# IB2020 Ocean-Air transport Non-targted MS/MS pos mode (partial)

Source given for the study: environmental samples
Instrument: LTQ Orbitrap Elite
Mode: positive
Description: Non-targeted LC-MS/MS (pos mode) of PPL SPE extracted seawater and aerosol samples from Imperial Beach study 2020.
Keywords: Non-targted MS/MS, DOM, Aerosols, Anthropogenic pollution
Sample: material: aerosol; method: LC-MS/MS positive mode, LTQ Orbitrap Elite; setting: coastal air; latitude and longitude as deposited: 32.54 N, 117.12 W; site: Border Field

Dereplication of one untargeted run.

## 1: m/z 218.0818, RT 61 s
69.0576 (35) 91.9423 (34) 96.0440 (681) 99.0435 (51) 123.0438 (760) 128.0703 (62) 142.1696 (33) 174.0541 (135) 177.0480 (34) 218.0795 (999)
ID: Ion formula C12H12NO3+; adduct and structure open. Confidence 1.00.
Assigned peaks: 218.0795: C12H12NO3+ precursor; 174.0541: C10H8NO2+ (C2H4O lost); 123.0438: C7H7O2+ (C5H5NO lost); 99.0435: C5H7O2+; 96.0440: C5H6NO+

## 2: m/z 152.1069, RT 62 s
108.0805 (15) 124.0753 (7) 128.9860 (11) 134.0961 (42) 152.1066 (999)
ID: Ion formula C9H14NO+; adduct and structure open. Confidence 1.00.
Chance of each structure for C9H15NO2 [M+H-H2O]+: 0.16 2-(2,3,5,6,7,8-hexahydro-1H-pyrrolizin-1-yl)acetic acid, O=C(O)CC1CCN2CCCC12; 0.84 not listed
Assigned peaks: 152.1066: C9H14NO+ precursor; 134.0961: C9H12N+ (H2O lost); 124.0753: C7H10NO+ (C2H4 lost); 108.0805: C7H10N+ (C2H4O lost)

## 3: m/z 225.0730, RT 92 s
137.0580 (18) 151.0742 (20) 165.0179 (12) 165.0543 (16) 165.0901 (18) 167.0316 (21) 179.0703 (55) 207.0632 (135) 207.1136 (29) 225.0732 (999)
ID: C9H14NaO5+; most likely C9H14O5 as [M+Na]+. No structure assigned. Confidence 0.93.
Assigned peaks: 225.0732: C9H14NaO5+ precursor; 207.0632: C9H12NaO4+ (H2O lost); 167.0316: C6H8NaO4+ (C3H6O lost); 165.0543: C9H9O3+ (H5NaO2 lost); 151.0742: C9H11O2+ (H3NaO3 lost)

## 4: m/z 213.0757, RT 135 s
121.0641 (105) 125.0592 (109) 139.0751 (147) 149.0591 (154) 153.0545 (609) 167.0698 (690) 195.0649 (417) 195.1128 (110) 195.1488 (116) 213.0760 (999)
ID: C10H13O5+; most likely C10H12O5 as [M+H]+. No structure assigned. Confidence 0.74.
Assigned peaks: 213.0760: C10H13O5+ precursor; 195.0649: C10H11O4+ (H2O lost); 167.0698: C9H11O3+ (CH2O2 lost); 153.0545: C8H9O3+ (C2H4O2 lost); 149.0591: C9H9O2+ (CH2O2 + H2O lost); 139.0751: C8H11O2+ (C2H2O3 lost); 125.0592: C7H9O2+ (C3H4O3 lost); 121.0641: C8H9O+ (C2H4O4 lost)

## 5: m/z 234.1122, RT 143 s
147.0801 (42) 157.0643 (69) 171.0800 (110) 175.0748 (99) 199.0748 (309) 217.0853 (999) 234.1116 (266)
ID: Ion formula C13H16NO3+; adduct and structure open. Confidence 1.00.
Assigned peaks: 234.1116: C13H16NO3+ precursor; 217.0853: C13H13O3+ (NH3 lost); 199.0748: C13H11O2+ (H2O + NH3 lost); 175.0748: C11H11O2+ (C2H5NO lost); 171.0800: C12H11O+ (CH5NO2 lost); 157.0643: C11H9O+ (C2H7NO2 lost); 147.0801: C10H11O+ (C3H5NO2 lost)

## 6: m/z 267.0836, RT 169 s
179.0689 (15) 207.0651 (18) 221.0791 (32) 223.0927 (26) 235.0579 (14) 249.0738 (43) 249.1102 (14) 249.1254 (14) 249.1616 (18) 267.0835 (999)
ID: C11H16NaO6+; most likely C11H16O6 as [M+Na]+. No structure assigned. Confidence 0.95.
Assigned peaks: 267.0835: C11H16NaO6+ precursor; 249.0738: C11H14NaO5+ (H2O lost); 235.0579: C10H12NaO5+ (CH4O lost); 223.0927: C10H16NaO4+ (CO2 lost); 207.0651: C11H11O4+ (H5NaO2 lost); 179.0689: C10H11O3+ (CH5NaO3 lost)

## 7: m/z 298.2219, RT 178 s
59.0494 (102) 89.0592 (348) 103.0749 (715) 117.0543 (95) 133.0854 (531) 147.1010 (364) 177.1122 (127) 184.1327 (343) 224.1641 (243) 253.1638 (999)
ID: Ion formula C13H32NO6+; adduct and structure open. Confidence 0.93.
Assigned peaks: 253.1638: C11H25O6+ (C2H7N lost); 184.1327: C10H18NO2+; 147.1010: C7H15O3+; 133.0854: C6H13O3+; 117.0543: C5H9O3+; 103.0749: C5H11O2+; 89.0592: C4H9O2+; 59.0494: C3H7O+

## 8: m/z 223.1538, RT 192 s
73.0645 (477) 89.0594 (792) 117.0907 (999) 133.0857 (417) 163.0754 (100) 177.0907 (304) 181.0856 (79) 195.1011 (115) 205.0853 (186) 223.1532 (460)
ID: Ion formula C10H23O5+; adduct and structure open. Class: Organooxygen compounds. Confidence 1.00.
Assigned peaks: 223.1532: C10H23O5+ precursor; 133.0857: C6H13O3+ (C4H10O2 lost); 117.0907: C6H13O2+; 89.0594: C4H9O2+; 73.0645: C4H9O+

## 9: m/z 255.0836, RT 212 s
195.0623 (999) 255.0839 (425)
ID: C10H16NaO6+; most likely C10H16O6 as [M+Na]+. No structure assigned. Confidence 0.98.
Chance of each structure for C10H16O6 [M+Na]+: 0.09 4-acetyloxyoctanedioic acid, CC(=O)OC(CCCC(=O)O)CCC(=O)O; 0.04 3-(2-acetyloxypropan-2-yl)pentanedioic acid, CC(=O)OC(C)(C)C(CC(=O)O)CC(=O)O; 0.87 not listed
Assigned peaks: 255.0839: C10H16NaO6+ precursor; 195.0623: C8H12NaO4+ (C2H4O2 lost)

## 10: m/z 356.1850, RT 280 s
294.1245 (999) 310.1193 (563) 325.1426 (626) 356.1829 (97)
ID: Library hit: Glaucine; C21H25NO4; [M+H]+; COc1cc2c(cc1OC)-c1c(OC)c(OC)cc3c1C(C2)N(C)CC3. Class: Alkaloids and derivatives > Aporphines.
Assigned peaks: 356.1829: C21H26NO4+ precursor; 325.1426: C20H21O4+ (CH5N lost); 310.1193: C19H18O4+•; 294.1245: C19H18O3+•

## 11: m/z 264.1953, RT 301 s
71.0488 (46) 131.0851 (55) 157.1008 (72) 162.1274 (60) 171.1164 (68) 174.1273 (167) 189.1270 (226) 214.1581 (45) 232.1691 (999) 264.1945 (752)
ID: Ion formula C16H26NO2+; adduct and structure open. Confidence 0.99.
Assigned peaks: 264.1945: C16H26NO2+ precursor; 232.1691: C15H22NO+ (CH4O lost); 214.1581: C15H20N+ (CH6O2 lost); 189.1270: C13H17O+ (C3H9NO lost); 174.1273: C12H16N+ (C4H10O2 lost); 171.1164: C13H15+ (C3H11NO2 lost); 162.1274: C11H16N+; 131.0851: C10H11+; 71.0488: C4H7O+

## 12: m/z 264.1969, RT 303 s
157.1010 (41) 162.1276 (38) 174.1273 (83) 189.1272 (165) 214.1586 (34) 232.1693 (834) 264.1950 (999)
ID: Not annotated.

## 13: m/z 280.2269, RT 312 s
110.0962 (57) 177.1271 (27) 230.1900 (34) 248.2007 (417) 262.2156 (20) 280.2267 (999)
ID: C17H30NO2+; most likely C17H29NO2 as [M+H]+. No structure assigned. Confidence 0.76.
Assigned peaks: 280.2267: C17H30NO2+ precursor; 262.2156: C17H28NO+ (H2O lost); 248.2007: C16H26NO+ (CH4O lost); 230.1900: C16H24N+ (CH6O2 lost); 177.1271: C12H17O+; 110.0962: C7H12N+

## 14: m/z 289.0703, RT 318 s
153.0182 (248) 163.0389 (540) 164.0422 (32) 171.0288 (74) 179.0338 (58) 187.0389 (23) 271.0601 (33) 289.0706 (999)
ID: Eriodictyol, C15H12O6, [M+H]+, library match (level 2). SMILES O=C1CC(c2ccc(O)c(O)c2)Oc2cc(O)cc(O)c21 Could also be 3-(3,4-Dihydroxyphenyl)-1-(2,4,6-trihydroxyphenyl)prop-2-en-1-one (O=C(C=Cc1ccc(O)c(O)c1)c1c(O)cc(O)cc1O). Belongs to Flavonoids.
Assigned peaks: 289.0706: C15H13O6+ precursor; 271.0601: C15H11O5+ (H2O lost); 187.0389: C11H7O3+; 179.0338: C9H7O4+; 171.0288: C7H7O5+; 163.0389: C9H7O3+; 153.0182: C7H5O4+

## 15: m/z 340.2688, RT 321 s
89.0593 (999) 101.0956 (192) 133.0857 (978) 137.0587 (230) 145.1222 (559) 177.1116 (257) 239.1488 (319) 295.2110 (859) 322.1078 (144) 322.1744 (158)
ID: C16H38NO6+; most likely C16H34O6 as [M+NH4]+. No structure assigned. Class: Organooxygen compounds. Confidence 0.94.
Chance of each structure for C16H34O6 [M+NH4]+: 0.08 CCCCOCCOCCOCCOCCOCCOCC; 0.08 2-[2-[2-[2-(2-hexoxyethoxy)ethoxy]ethoxy]ethoxy]ethanol, CCCCCCOCCOCCOCCOCCOCCO; 0.84 not listed
Assigned peaks: 295.2110: C14H31O6+ (C2H7N lost); 239.1488: C10H23O6+; 177.1116: C8H17O4+; 145.1222: C8H17O2+; 137.0587: C8H9O2+; 133.0857: C6H13O3+; 101.0956: C6H13O+; 89.0593: C4H9O2+

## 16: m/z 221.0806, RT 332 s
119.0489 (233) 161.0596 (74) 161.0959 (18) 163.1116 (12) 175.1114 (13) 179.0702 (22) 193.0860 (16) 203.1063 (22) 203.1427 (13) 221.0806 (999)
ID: Ion formula C12H13O4+; adduct and structure open. Confidence 1.00.
Assigned peaks: 221.0806: C12H13O4+ precursor; 193.0860: C11H13O3+ (CO lost); 179.0702: C10H11O3+ (C2H2O lost); 161.0596: C10H9O2+ (C2H4O2 lost); 119.0489: C8H7O+

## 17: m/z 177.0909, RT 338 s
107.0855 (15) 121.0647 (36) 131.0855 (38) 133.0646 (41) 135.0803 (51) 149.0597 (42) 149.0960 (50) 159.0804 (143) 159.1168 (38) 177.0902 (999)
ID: Ion formula C11H13O2+; adduct and structure open. Confidence 1.00.
Assigned peaks: 177.0902: C11H13O2+ precursor; 159.0804: C11H11O+ (H2O lost); 149.0960: C10H13O+ (CO lost); 149.0597: C9H9O2+ (C2H4 lost); 135.0803: C9H11O+ (C2H2O lost); 133.0646: C9H9O+ (C2H4O lost); 131.0855: C10H11+ (CH2O2 lost); 121.0647: C8H9O+ (C3H4O lost); 107.0855: C8H11+ (C3H2O2 lost)

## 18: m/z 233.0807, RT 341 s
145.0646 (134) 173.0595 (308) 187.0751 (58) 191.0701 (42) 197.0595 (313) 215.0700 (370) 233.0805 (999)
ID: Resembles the [M+H-H2O]+ spectrum of 8-hydroxy-3-(4-oxopentyl)-3,4-dihydroisochromen-1-one (CC(=O)CCCC1Cc2cccc(O)c2C(=O)O1, m/z 231.1016); the precursor differs by +O -CH2. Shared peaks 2, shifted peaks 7. Ion formula C13H13O4+. The link is tentative.
Assigned peaks: 233.0805: C13H13O4+ precursor; 215.0700: C13H11O3+ (H2O lost); 197.0595: C13H9O2+ (2 H2O lost); 191.0701: C11H11O3+ (C2H2O lost); 187.0751: C12H11O2+ (CH2O2 lost); 173.0595: C11H9O2+ (C2H4O2 lost); 145.0646: C10H9O+ (C3H4O3 lost)

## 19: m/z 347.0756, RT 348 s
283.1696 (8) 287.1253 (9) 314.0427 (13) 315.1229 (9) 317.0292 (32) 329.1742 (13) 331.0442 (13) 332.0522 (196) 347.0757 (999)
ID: C17H15O8+; most likely C17H14O8 as [M+H]+. No structure assigned. Class: Flavonoids. Confidence 0.99.
Chance of each structure for C17H14O8 [M+H]+: 0.14 Axillarin, COc1c(O)cc2oc(-c3ccc(O)c(O)c3)c(OC)c(=O)c2c1O; 0.05 3',4',5,7-Tetrahydroxy-3,8-dimethoxyflavone, COc1c(-c2ccc(O)c(O)c2)oc2c(OC)c(O)cc(O)c2c1=O; 0.81 not listed
Assigned peaks: 347.0757: C17H15O8+ precursor; 332.0522: C16H12O8+•; 331.0442: C16H11O8+ (CH4 lost); 317.0292: C15H9O8+ (C2H6 lost)

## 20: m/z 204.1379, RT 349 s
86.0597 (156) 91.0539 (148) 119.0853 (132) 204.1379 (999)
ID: Ion formula C13H18NO+; adduct and structure open. Confidence 1.00.
Chance of each structure for C13H19NO2 [M+H-H2O]+: 0.11 4-(1-phenylpropan-2-ylamino)butanoic acid, CC(Cc1ccccc1)NCCCC(=O)O (in silico); 0.89 not listed
Assigned peaks: 204.1379: C13H18NO+ precursor; 119.0853: C9H11+ (C4H7NO lost); 91.0539: C7H7+; 86.0597: C4H8NO+

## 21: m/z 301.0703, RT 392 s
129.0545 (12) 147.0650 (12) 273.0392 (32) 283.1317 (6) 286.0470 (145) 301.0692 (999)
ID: Ion formula C16H13O6+; adduct and structure open. Confidence 1.00.
Assigned peaks: 301.0692: C16H13O6+ precursor; 286.0470: C15H10O6+•; 273.0392: C14H9O6+ (C2H4 lost)

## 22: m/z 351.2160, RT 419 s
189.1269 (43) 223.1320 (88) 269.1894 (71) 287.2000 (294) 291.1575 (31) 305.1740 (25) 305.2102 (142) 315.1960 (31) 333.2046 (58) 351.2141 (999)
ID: C20H31O5+; most likely C20H30O5 as [M+H]+. No structure assigned. Confidence 0.93.
Assigned peaks: 351.2141: C20H31O5+ precursor; 333.2046: C20H29O4+ (H2O lost); 305.2102: C19H29O3+ (CH2O2 lost); 305.1740: C18H25O4+ (C2H6O lost); 291.1575: C17H23O4+ (C3H8O lost); 287.2000: C19H27O2+ (CH2O2 + H2O lost); 269.1894: C19H25O+ (CH6O4 lost); 223.1320: C13H19O3+; 189.1269: C13H17O+

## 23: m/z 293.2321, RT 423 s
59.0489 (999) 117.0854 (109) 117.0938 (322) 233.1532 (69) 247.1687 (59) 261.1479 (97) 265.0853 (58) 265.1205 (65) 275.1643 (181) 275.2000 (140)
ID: C15H33O5+; most likely C15H32O5 as [M+H]+. No structure assigned. Class: Organooxygen compounds. Confidence 0.96.
Chance of each structure for C15H32O5 [M+H]+: 0.12 CC(O)COC(C)COC(C)COC(C)COC(C)C; 0.05 CC(C)OC(C)COC(C)COC(C)COC(C)CO; 0.83 not listed
Assigned peaks: 59.0489: C3H7O+

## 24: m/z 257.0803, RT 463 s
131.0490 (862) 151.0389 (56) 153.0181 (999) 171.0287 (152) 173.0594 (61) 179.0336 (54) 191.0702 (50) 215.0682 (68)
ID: [M+H]+, C15H12O4, Oc1cc(O)cc2c1C(=O)CC(c1ccccc1)O2, Pinocembrin [level 2]. (Flavonoids).
Assigned peaks: 191.0702: C11H11O3+ (C4H2O lost); 179.0336: C9H7O4+ (C6H6 lost); 173.0594: C11H9O2+ (C4H4O2 lost); 153.0181: C7H5O4+; 151.0389: C8H7O3+; 131.0490: C9H7O+

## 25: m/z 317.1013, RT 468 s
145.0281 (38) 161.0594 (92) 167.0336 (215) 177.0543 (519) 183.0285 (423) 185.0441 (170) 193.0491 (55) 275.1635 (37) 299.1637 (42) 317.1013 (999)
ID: C17H17O6+; most likely C17H16O6 as [M+H]+. No structure assigned. Confidence 0.99.
Assigned peaks: 317.1013: C17H17O6+ precursor; 193.0491: C10H9O4+; 185.0441: C8H9O5+; 183.0285: C8H7O5+; 177.0543: C10H9O3+; 167.0336: C8H7O4+; 161.0594: C10H9O2+; 145.0281: C9H5O2+

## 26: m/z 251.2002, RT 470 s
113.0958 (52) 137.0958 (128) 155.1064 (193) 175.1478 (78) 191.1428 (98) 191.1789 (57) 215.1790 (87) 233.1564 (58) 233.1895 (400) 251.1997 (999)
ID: C16H27O2+; most likely C16H26O2 as [M+H]+. No structure assigned. Confidence 0.77.
Assigned peaks: 251.1997: C16H27O2+ precursor; 233.1895: C16H25O+ (H2O lost); 215.1790: C16H23+ (2 H2O lost); 191.1789: C14H23+ (C2H4O2 lost); 191.1428: C13H19O+ (C3H8O lost); 175.1478: C13H19+ (C3H8O2 lost); 155.1064: C9H15O2+ (C7H12 lost); 137.0958: C9H13O+; 113.0958: C7H13O+

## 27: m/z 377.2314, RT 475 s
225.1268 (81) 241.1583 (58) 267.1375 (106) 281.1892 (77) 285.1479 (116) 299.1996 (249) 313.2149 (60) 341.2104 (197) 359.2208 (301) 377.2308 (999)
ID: Ion formula C22H33O5+; adduct and structure open. Confidence 1.00.
Assigned peaks: 377.2308: C22H33O5+ precursor; 359.2208: C22H31O4+ (H2O lost); 341.2104: C22H29O3+ (2 H2O lost); 313.2149: C21H29O2+ (CH2O2 + H2O lost); 299.1996: C20H27O2+ (C2H6O3 lost); 281.1892: C20H25O+ (C2H8O4 lost); 241.1583: C17H21O+

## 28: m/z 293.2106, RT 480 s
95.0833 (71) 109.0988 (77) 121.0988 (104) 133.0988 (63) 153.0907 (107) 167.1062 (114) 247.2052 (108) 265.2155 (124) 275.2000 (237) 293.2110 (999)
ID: Ion formula C18H29O3+; adduct and structure open. Confidence 1.00.
Assigned peaks: 293.2110: C18H29O3+ precursor; 275.2000: C18H27O2+ (H2O lost); 265.2155: C17H29O2+ (CO lost); 247.2052: C17H27O+ (CH2O2 lost); 167.1062: C10H15O2+; 153.0907: C9H13O2+

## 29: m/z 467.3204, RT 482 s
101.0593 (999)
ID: C23H47O9+; most likely C23H46O9 as [M+H]+. No structure assigned. Confidence 0.95.
Chance of each structure for C23H46O9 [M+H]+: 0.10 CC(=O)OC(C)COC(C)COC(C)COC(C)COC(C)COC(C)COC(C)CO (in silico); 0.04 CC(=O)OCC(C)OCC(C)OCC(C)OCC(C)OCC(C)OCC(C)OCC(C)O (in silico); 0.86 not listed
Assigned peaks: 101.0593: C5H9O2+

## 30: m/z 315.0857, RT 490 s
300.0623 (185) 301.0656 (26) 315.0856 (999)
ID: Ion formula C17H15O6+; adduct and structure open. Class: Flavonoids. May be an in-source fragment. Confidence 1.00.
Assigned peaks: 315.0856: C17H15O6+ precursor; 300.0623: C16H12O6+•

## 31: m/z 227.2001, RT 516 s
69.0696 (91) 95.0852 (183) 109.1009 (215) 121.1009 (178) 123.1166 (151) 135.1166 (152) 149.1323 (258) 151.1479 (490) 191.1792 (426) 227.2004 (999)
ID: Ion formula C14H27O2+; adduct and structure open. Confidence 1.00.
Assigned peaks: 227.2004: C14H27O2+ precursor; 191.1792: C14H23+ (2 H2O lost); 151.1479: C11H19+ (C3H8O2 lost); 149.1323: C11H17+ (C3H10O2 lost); 123.1166: C9H15+; 121.1009: C9H13+; 109.1009: C8H13+; 95.0852: C7H11+; 69.0696: C5H9+

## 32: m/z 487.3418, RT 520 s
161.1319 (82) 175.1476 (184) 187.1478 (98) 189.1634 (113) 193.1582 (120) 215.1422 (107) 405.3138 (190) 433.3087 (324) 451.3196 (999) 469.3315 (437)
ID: C30H47O5+; most likely C30H46O5 as [M+H]+. No structure assigned. Class: Prenol lipids. Confidence 0.96.
Assigned peaks: 469.3315: C30H45O4+ (H2O lost); 451.3196: C30H43O3+ (2 H2O lost); 433.3087: C30H41O2+ (3 H2O lost); 405.3138: C29H41O+ (CH6O4 lost); 215.1422: C15H19O+; 193.1582: C13H21O+; 189.1634: C14H21+; 187.1478: C14H19+; 175.1476: C13H19+; 161.1319: C12H17+

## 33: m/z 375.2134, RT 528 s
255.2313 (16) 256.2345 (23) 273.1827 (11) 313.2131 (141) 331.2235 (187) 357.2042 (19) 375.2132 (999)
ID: C20H32NaO5+; most likely C20H32O5 as [M+Na]+. No structure assigned. Confidence 0.95.
Chance of each structure for C20H32O5 [M+Na]+: 0.16 Neorustmicin D, CCC1OC(=O)C(C)C(O)C(=O)CC(C)=CC(C)C(O)C(C)=CC1C; 0.08 Narbonolide, CCC1OC(=O)C(C)C(=O)C(C)C(O)C(C)CC(C)C(=O)C=CC1C; 0.07 Neorustmicin C, CCC1OC(=O)C(C)C(O)C(C)=CC(=O)CC(C)C(O)C(C)=CC1C; 0.69 not listed
Assigned peaks: 375.2132: C20H32NaO5+ precursor; 331.2235: C19H32NaO3+ (CO2 lost); 313.2131: C19H30NaO2+ (CH2O3 lost); 273.1827: C16H26NaO2+; 255.2313: C16H31O2+

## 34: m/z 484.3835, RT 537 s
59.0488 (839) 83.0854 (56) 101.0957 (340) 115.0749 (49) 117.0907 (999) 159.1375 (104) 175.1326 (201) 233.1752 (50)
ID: C24H54NO8+; most likely C24H50O8 as [M+NH4]+. No structure assigned. Class: Organooxygen compounds. Confidence 0.96.
Chance of each structure for C24H50O8 [M+NH4]+: 0.33 CCCOC(C)COC(C)COC(C)COC(C)COC(C)COC(C)COC(C)CO; 0.13 CC(O)COC(C)COC(C)COC(C)COC(C)COC(C)COC(C)COC(C)C (in silico); 0.54 not listed
Assigned peaks: 175.1326: C9H19O3+; 159.1375: C9H19O2+; 117.0907: C6H13O2+; 115.0749: C6H11O2+; 101.0957: C6H13O+; 83.0854: C6H11+; 59.0488: C3H7O+

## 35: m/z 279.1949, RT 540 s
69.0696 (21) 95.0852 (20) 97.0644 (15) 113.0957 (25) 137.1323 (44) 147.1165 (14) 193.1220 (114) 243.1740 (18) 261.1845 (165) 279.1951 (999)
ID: Ion formula C17H27O3+; adduct and structure open. Confidence 0.99.
Assigned peaks: 279.1951: C17H27O3+ precursor; 261.1845: C17H25O2+ (H2O lost); 243.1740: C17H23O+ (2 H2O lost); 193.1220: C12H17O2+ (C5H10O lost); 147.1165: C11H15+; 137.1323: C10H17+; 113.0957: C7H13O+; 97.0644: C6H9O+; 95.0852: C7H11+; 69.0696: C5H9+

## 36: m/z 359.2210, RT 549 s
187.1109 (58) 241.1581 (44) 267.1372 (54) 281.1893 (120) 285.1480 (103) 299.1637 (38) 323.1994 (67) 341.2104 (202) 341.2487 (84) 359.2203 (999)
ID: Ion formula C22H31O4+; adduct and structure open. Confidence 0.99.
Assigned peaks: 359.2203: C22H31O4+ precursor; 341.2104: C22H29O3+ (H2O lost); 323.1994: C22H27O2+ (2 H2O lost); 299.1637: C19H23O3+ (C3H8O lost); 285.1480: C18H21O3+ (C4H10O lost); 281.1893: C20H25O+ (C2H6O3 lost); 241.1581: C17H21O+; 187.1109: C13H15O+

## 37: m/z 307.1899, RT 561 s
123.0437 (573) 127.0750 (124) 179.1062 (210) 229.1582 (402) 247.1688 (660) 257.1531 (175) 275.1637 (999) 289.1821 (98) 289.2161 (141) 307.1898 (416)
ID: Ion formula C18H27O4+; adduct and structure open. Confidence 0.99.
Assigned peaks: 307.1898: C18H27O4+ precursor; 275.1637: C17H23O3+ (CH4O lost); 257.1531: C17H21O2+ (CH6O2 lost); 247.1688: C16H23O2+ (C2H4O2 lost); 229.1582: C16H21O+ (C2H6O3 lost); 179.1062: C11H15O2+; 127.0750: C7H11O2+; 123.0437: C7H7O2+

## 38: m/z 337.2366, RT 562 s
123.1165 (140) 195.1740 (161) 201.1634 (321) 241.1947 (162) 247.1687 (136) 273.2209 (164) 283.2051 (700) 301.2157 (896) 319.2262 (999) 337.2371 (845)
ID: Ion formula C20H33O4+; adduct and structure open. Confidence 1.00.
Assigned peaks: 337.2371: C20H33O4+ precursor; 319.2262: C20H31O3+ (H2O lost); 301.2157: C20H29O2+ (2 H2O lost); 283.2051: C20H27O+ (3 H2O lost); 273.2209: C19H29O+ (CH2O2 + H2O lost); 247.1687: C16H23O2+ (C4H10O2 lost); 241.1947: C18H25+ (C2H8O4 lost); 201.1634: C15H21+; 195.1740: C13H23O+; 123.1165: C9H15+
